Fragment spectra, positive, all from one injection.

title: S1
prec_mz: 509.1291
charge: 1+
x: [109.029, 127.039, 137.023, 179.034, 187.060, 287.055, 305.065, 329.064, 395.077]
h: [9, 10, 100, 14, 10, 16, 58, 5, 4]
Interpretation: Likely formula C23H24O13 ([M+H]+, ion C23H25O13+). (p = 0.99). It comes off at 4.1 min.
Peak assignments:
  m/z 109.029 C6H5O2+
  m/z 127.039 C6H7O3+
  m/z 137.023 C7H5O3+
  m/z 179.034 C9H7O4+
  m/z 187.060 C8H11O5+
  m/z 287.055 C15H11O6+
  m/z 305.065 C15H13O7+
  m/z 395.077 C21H15O8+

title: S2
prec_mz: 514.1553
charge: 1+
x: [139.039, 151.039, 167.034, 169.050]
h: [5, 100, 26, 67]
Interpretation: Likely formula C22H24O13 ([M+NH4]+, ion C22H28NO13+). Class: Tannins. (p = 0.99). It comes off at 4.1 min.
Peak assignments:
  m/z 139.039 C7H7O3+
  m/z 151.039 C8H7O3+
  m/z 167.034 C8H7O4+
  m/z 169.050 C8H9O4+
Ranked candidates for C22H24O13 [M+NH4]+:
  COc1cc(C(=O)Oc2cc(OC3OC(CO)C(O)C(O)C3O)cc(O)c2CC(=O)O)ccc1O: 0.12
  other: 0.88

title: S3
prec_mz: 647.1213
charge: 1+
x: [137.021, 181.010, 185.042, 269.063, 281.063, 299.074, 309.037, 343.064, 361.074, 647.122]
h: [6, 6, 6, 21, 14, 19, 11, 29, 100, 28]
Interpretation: Likely formula C27H28O17 ([M+Na]+, ion C27H28NaO17+). Class: Flavonoids. (p = 0.99). It comes off at 4.3 min.
Peak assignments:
  m/z 137.021 C5H6NaO3+
  m/z 181.010 C6H6NaO5+
  m/z 185.042 C6H10NaO5+
  m/z 269.063 C10H14NaO7+
  m/z 281.063 C11H14NaO7+
  m/z 299.074 C11H16NaO8+
  m/z 309.037 C15H10NaO6+
  m/z 343.064 C12H16NaO10+
  m/z 361.074 C12H18NaO11+
  m/z 647.122 precursor

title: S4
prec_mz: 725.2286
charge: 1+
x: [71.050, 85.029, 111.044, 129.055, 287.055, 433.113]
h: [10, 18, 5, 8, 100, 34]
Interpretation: Likely formula C33H40O18 ([M+H]+, ion C33H41O18+). (p = 0.97). It comes off at 4.3 min.
Peak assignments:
  m/z 71.050 C4H7O+
  m/z 85.029 C4H5O2+
  m/z 111.044 C6H7O2+
  m/z 129.055 C6H9O3+
  m/z 287.055 C15H11O6+
  m/z 433.113 C21H21O10+
Ranked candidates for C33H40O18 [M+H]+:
  Kaempferol-3-Rhamnoside-4''-Rhamnoside-7-Rhamnoside, CC1OC(Oc2cc(O)c3c(=O)c(OC4OC(C)C(OC5OC(C)C(O)C(O)C5O)C(O)C4O)c(-c4ccc(O)cc4)oc3c2)C(O)C(O)C1O: 0.05
  CC1OC(OC2C(C)OC(Oc3c(-c4ccc(O)cc4)oc4cc(O)cc(O)c4c3=O)C(OC3OC(C)C(O)C(O)C3O)C2O)C(O)C(O)C1O (in silico): 0.05
  CC1OC(Oc2cc(O)c3c(=O)c(OC4OC(C)C(O)C(O)C4OC4OC(C)C(O)C(O)C4O)c(-c4ccc(O)cc4)oc3c2)C(O)C(O)C1O: 0.04
  other: 0.86

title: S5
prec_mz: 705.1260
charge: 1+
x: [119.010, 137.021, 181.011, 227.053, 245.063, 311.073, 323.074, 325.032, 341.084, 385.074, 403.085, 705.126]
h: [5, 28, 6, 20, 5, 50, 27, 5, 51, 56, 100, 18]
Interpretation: Likely formula C29H30O19 ([M+Na]+, ion C29H30NaO19+). Class: Flavonoids. (p = 0.99). It comes off at 4.4 min.
Peak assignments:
  m/z 119.010 C5H4NaO2+
  m/z 137.021 C5H6NaO3+
  m/z 181.011 C6H6NaO5+
  m/z 227.053 C8H12NaO6+
  m/z 245.063 C8H14NaO7+
  m/z 311.073 C12H16NaO8+
  m/z 323.074 C13H16NaO8+
  m/z 325.032 C15H10NaO7+
  m/z 341.084 C13H18NaO9+
  m/z 385.074 C14H18NaO11+
  m/z 403.085 C14H20NaO12+
  m/z 705.126 precursor
Ranked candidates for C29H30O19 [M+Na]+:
  CC(=O)OCC1OC(OC2C(Oc3c(-c4ccc(O)c(O)c4)oc4cc(O)cc(O)c4c3=O)OC(C(=O)O)C(O)C2O)C(O)C(O)C1O (in silico): 0.15
  other: 0.85

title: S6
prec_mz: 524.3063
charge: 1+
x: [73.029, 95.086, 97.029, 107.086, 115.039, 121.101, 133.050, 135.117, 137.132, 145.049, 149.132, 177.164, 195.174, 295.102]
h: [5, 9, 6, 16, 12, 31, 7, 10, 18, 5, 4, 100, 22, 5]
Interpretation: Likely formula C24H42O11 ([M+NH4]+, ion C24H46NO11+). Class: Prenol lipids. (p = 0.97). It comes off at 4.4 min.
Peak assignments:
  m/z 73.029 C3H5O2+
  m/z 95.086 C7H11+
  m/z 97.029 C5H5O2+
  m/z 107.086 C8H11+
  m/z 115.039 C5H7O3+
  m/z 121.101 C9H13+
  m/z 133.050 C5H9O4+
  m/z 135.117 C10H15+
  m/z 137.132 C10H17+
  m/z 145.049 C6H9O4+
  m/z 149.132 C11H17+
  m/z 177.164 C13H21+
  m/z 195.174 C13H23O+
  m/z 295.102 C11H19O9+

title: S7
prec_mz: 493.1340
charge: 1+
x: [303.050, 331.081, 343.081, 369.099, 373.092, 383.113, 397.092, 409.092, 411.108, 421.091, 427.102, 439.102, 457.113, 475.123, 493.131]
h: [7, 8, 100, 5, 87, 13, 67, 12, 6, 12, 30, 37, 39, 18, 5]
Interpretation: Ion formula C23H25O12+; adduct and structure open. Class: Flavonoids. (p = 1.00). It comes off at 4.5 min.
Peak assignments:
  m/z 303.050 C15H11O7+
  m/z 331.081 C17H15O7+
  m/z 343.081 C18H15O7+
  m/z 373.092 C19H17O8+
  m/z 383.113 C21H19O7+
  m/z 397.092 C21H17O8+
  m/z 409.092 C22H17O8+
  m/z 411.108 C22H19O8+
  m/z 421.091 C23H17O8+
  m/z 427.102 C22H19O9+
  m/z 439.102 C23H19O9+
  m/z 457.113 C23H21O10+
  m/z 475.123 C23H23O11+
  m/z 493.131 precursor

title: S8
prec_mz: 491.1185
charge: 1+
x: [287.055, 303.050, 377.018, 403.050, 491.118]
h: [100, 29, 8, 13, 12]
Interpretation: Ion formula C23H23O12+; adduct and structure open. Class: Flavonoids. (p = 0.97). It comes off at 4.6 min.
Peak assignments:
  m/z 287.055 C15H11O6+
  m/z 303.050 C15H11O7+
  m/z 491.118 precursor

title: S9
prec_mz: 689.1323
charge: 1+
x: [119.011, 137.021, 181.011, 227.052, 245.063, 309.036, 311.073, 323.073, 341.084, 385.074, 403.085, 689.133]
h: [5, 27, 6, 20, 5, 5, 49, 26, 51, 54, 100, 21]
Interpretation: Likely formula C29H30O18 ([M+Na]+, ion C29H30NaO18+). Class: Flavonoids. (p = 0.99). It comes off at 4.6 min.
Peak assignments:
  m/z 119.011 C5H4NaO2+
  m/z 137.021 C5H6NaO3+
  m/z 181.011 C6H6NaO5+
  m/z 227.052 C8H12NaO6+
  m/z 245.063 C8H14NaO7+
  m/z 309.036 C15H10NaO6+
  m/z 311.073 C12H16NaO8+
  m/z 323.073 C13H16NaO8+
  m/z 341.084 C13H18NaO9+
  m/z 385.074 C14H18NaO11+
  m/z 403.085 C14H20NaO12+
  m/z 689.133 precursor
Ranked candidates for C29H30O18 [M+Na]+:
  CC(=O)OCC1OC(OC2C(Oc3c(-c4ccc(O)cc4)oc4cc(O)cc(O)c4c3=O)OC(C(=O)O)C(O)C2O)C(O)C(O)C1O (in silico): 0.13
  other: 0.87

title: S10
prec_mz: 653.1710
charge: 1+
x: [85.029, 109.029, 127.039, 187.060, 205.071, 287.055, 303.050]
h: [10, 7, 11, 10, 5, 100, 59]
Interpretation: Ion formula C29H33O17+; adduct and structure open. Class: Flavonoids. (p = 0.99). It comes off at 4.7 min.
Peak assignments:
  m/z 85.029 C4H5O2+
  m/z 109.029 C6H5O2+
  m/z 127.039 C6H7O3+
  m/z 187.060 C8H11O5+
  m/z 205.071 C8H13O6+
  m/z 287.055 C15H11O6+
  m/z 303.050 C15H11O7+

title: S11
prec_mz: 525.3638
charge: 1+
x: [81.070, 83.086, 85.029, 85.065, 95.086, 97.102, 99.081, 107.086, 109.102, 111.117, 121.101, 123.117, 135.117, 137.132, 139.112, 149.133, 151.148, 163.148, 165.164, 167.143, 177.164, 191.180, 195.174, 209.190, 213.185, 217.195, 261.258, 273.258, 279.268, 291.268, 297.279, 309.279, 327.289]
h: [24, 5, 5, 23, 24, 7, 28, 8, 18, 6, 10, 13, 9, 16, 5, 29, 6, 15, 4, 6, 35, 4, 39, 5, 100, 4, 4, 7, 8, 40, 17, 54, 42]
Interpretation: Likely formula C26H52O10 ([M+H]+, ion C26H53O10+). Class: Fatty Acyls. (p = 0.93). It comes off at 4.7 min.
Peak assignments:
  m/z 81.070 C6H9+
  m/z 83.086 C6H11+
  m/z 85.029 C4H5O2+
  m/z 85.065 C5H9O+
  m/z 95.086 C7H11+
  m/z 97.102 C7H13+
  m/z 99.081 C6H11O+
  m/z 107.086 C8H11+
  m/z 109.102 C8H13+
  m/z 111.117 C8H15+
  m/z 121.101 C9H13+
  m/z 123.117 C9H15+
  m/z 135.117 C10H15+
  m/z 137.132 C10H17+
  m/z 139.112 C9H15O+
  m/z 149.133 C11H17+
  m/z 151.148 C11H19+
  m/z 163.148 C12H19+
  m/z 165.164 C12H21+
  m/z 167.143 C11H19O+
  m/z 177.164 C13H21+
  m/z 191.180 C14H23+
  m/z 195.174 C13H23O+
  m/z 209.190 C14H25O+
  m/z 213.185 C13H25O2+
  m/z 217.195 C16H25+
  m/z 261.258 C19H33+
  m/z 273.258 C20H33+
  m/z 279.268 C19H35O+
  m/z 297.279 C19H37O2+
  m/z 327.289 C20H39O3+

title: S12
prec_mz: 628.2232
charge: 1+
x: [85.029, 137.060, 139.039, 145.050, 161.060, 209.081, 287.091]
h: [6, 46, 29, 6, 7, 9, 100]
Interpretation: Likely formula C28H34O15 ([M+NH4]+, ion C28H38NO15+). (p = 0.98). It comes off at 4.8 min.
Peak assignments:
  m/z 85.029 C4H5O2+
  m/z 137.060 C8H9O2+
  m/z 139.039 C7H7O3+
  m/z 145.050 C6H9O4+
  m/z 161.060 C10H9O2+
  m/z 209.081 C11H13O4+
  m/z 287.091 C16H15O5+
Ranked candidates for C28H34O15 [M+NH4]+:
  COc1ccc2c(c1)OC1c3ccc(OC4OC(CO)C(O)C(O)C4O)c(OC4OC(CO)C(O)C(O)C4O)c3OCC21: 0.12
  other: 0.88

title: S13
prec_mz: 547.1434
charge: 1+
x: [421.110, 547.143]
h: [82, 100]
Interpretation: Likely formula C24H28O13 ([M+Na]+, ion C24H28NaO13+). (p = 0.95). It comes off at 4.8 min.
Peak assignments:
  m/z 421.110 C18H22NaO10+
  m/z 547.143 precursor
Ranked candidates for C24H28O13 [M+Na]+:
  Cc1occc(=O)c1OC1OC(COC2OCC(O)(COC(=O)c3ccccc3)C2O)C(O)C(O)C1O (in silico): 0.14
  Cc1occc(=O)c1OC1OC(CO)C(O)C(O)C1OC1OCC(O)(COC(=O)c2ccccc2)C1O (in silico): 0.03
  other: 0.83

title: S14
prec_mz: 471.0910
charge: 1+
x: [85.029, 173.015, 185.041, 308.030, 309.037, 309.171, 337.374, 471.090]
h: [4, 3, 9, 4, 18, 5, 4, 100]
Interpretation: Likely formula C21H20O11 ([M+Na]+, ion C21H20NaO11+). (p = 0.95). It comes off at 4.8 min.
Peak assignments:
  m/z 85.029 C4H5O2+
  m/z 185.041 C6H10NaO5+
  m/z 308.030 C15H9NaO6+•
  m/z 309.037 C15H10NaO6+
  m/z 471.090 precursor
Ranked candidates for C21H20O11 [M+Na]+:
  Maritimetin-6-O-glucoside, O=C1C(=Cc2ccc(O)c(O)c2)Oc2c1ccc(OC1OC(CO)C(O)C(O)C1O)c2O: 0.12
  Luteolin-4'-O-glucoside, O=c1cc(-c2ccc(OC3OC(CO)C(O)C(O)C3O)c(O)c2)oc2cc(O)cc(O)c12: 0.04
  kaempferol-7-O-hexoside, O=c1c(O)c(-c2ccc(O)cc2)oc2cc(OC3OC(CO)C(O)C(O)C3O)cc(O)c12: 0.04
  Kaempferol-3-O-glucoside, O=c1c(OC2OC(CO)C(O)C(O)C2O)c(-c2ccc(O)cc2)oc2cc(O)cc(O)c12: 0.03
  other: 0.77

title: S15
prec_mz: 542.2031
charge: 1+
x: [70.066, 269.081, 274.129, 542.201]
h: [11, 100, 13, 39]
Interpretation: Ion formula C28H32NO10+; adduct and structure open. Class: Isoflavonoids. (p = 0.99). It comes off at 4.9 min.
Peak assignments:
  m/z 70.066 C4H8N+
  m/z 269.081 C16H13O4+
  m/z 274.129 C12H20NO6+
  m/z 542.201 precursor

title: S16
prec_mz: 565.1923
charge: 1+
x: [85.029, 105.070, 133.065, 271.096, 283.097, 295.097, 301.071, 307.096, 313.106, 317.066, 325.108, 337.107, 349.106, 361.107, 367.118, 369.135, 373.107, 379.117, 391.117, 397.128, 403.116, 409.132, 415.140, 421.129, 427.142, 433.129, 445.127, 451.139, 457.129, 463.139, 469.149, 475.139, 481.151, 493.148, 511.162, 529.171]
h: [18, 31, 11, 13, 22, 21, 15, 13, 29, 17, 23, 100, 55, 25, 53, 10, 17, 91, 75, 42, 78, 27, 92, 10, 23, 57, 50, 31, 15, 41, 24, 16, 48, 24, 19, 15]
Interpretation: Ion formula C27H33O13+; adduct and structure open. (p = 0.98). It comes off at 5.1 min.
Peak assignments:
  m/z 85.029 C4H5O2+
  m/z 105.070 C8H9+
  m/z 133.065 C9H9O+
  m/z 271.096 C16H15O4+
  m/z 283.097 C17H15O4+
  m/z 295.097 C18H15O4+
  m/z 301.071 C16H13O6+
  m/z 307.096 C19H15O4+
  m/z 313.106 C18H17O5+
  m/z 317.066 C16H13O7+
  m/z 325.108 C19H17O5+
  m/z 337.107 C20H17O5+
  m/z 367.118 C21H19O6+
  m/z 369.135 C21H21O6+
  m/z 397.128 C22H21O7+
  m/z 403.116 C24H19O6+
  m/z 415.140 C22H23O8+
  m/z 421.129 C24H21O7+
  m/z 433.129 C25H21O7+
  m/z 445.127 C26H21O7+
  m/z 451.139 C25H23O8+
  m/z 463.139 C26H23O8+
  m/z 469.149 C25H25O9+
  m/z 475.139 C27H23O8+
  m/z 481.151 C26H25O9+
  m/z 493.148 C27H25O9+
  m/z 511.162 C27H27O10+
  m/z 529.171 C27H29O11+
Ranked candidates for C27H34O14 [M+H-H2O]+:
  O=C(CCc1ccccc1)c1c(O)c(C2OC(CO)C(O)C(O)C2O)c(O)c(C2OC(CO)C(O)C(O)C2O)c1O: 0.20
  other: 0.80

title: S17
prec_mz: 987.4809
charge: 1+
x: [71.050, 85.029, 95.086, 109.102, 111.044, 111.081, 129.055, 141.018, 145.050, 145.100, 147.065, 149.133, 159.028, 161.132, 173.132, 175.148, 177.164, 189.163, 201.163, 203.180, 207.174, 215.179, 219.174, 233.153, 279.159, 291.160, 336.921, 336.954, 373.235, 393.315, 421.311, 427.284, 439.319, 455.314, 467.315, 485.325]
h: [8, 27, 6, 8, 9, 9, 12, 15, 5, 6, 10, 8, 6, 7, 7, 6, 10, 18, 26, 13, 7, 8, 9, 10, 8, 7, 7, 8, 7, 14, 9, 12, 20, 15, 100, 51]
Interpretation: Likely formula C48H74O21 ([M+H]+, ion C48H75O21+). (p = 0.94). It comes off at 5.2 min.
Peak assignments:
  m/z 71.050 C4H7O+
  m/z 85.029 C4H5O2+
  m/z 95.086 C7H11+
  m/z 109.102 C8H13+
  m/z 111.044 C6H7O2+
  m/z 111.081 C7H11O+
  m/z 129.055 C6H9O3+
  m/z 141.018 C6H5O4+
  m/z 145.050 C6H9O4+
  m/z 145.100 C11H13+
  m/z 147.065 C6H11O4+
  m/z 149.133 C11H17+
  m/z 159.028 C6H7O5+
  m/z 161.132 C12H17+
  m/z 173.132 C13H17+
  m/z 175.148 C13H19+
  m/z 177.164 C13H21+
  m/z 189.163 C14H21+
  m/z 201.163 C15H21+
  m/z 203.180 C15H23+
  m/z 207.174 C14H23O+
  m/z 215.179 C16H23+
  m/z 219.174 C15H23O+
  m/z 233.153 C15H21O2+
  m/z 279.159 C16H23O4+
  m/z 291.160 C17H23O4+
  m/z 393.315 C28H41O+
  m/z 421.311 C29H41O2+
  m/z 427.284 C27H39O4+
  m/z 439.319 C29H43O3+
  m/z 455.314 C29H43O4+
  m/z 467.315 C30H43O4+
  m/z 485.325 C30H45O5+

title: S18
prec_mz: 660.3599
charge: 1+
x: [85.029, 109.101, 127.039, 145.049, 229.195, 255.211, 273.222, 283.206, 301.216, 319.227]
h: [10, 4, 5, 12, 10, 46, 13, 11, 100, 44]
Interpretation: Likely formula C32H50O13 ([M+NH4]+, ion C32H54NO13+). Class: Prenol lipids. (p = 1.00). It comes off at 5.3 min.
Peak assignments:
  m/z 85.029 C4H5O2+
  m/z 109.101 C8H13+
  m/z 127.039 C6H7O3+
  m/z 145.049 C6H9O4+
  m/z 229.195 C17H25+
  m/z 255.211 C19H27+
  m/z 273.222 C19H29O+
  m/z 283.206 C20H27O+
  m/z 301.216 C20H29O2+
  m/z 319.227 C20H31O3+

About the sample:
Organism or sample type: Dalea mollis
MS platform: Orbitrap Fusion
Setting: botanical garden, adult live plants
Data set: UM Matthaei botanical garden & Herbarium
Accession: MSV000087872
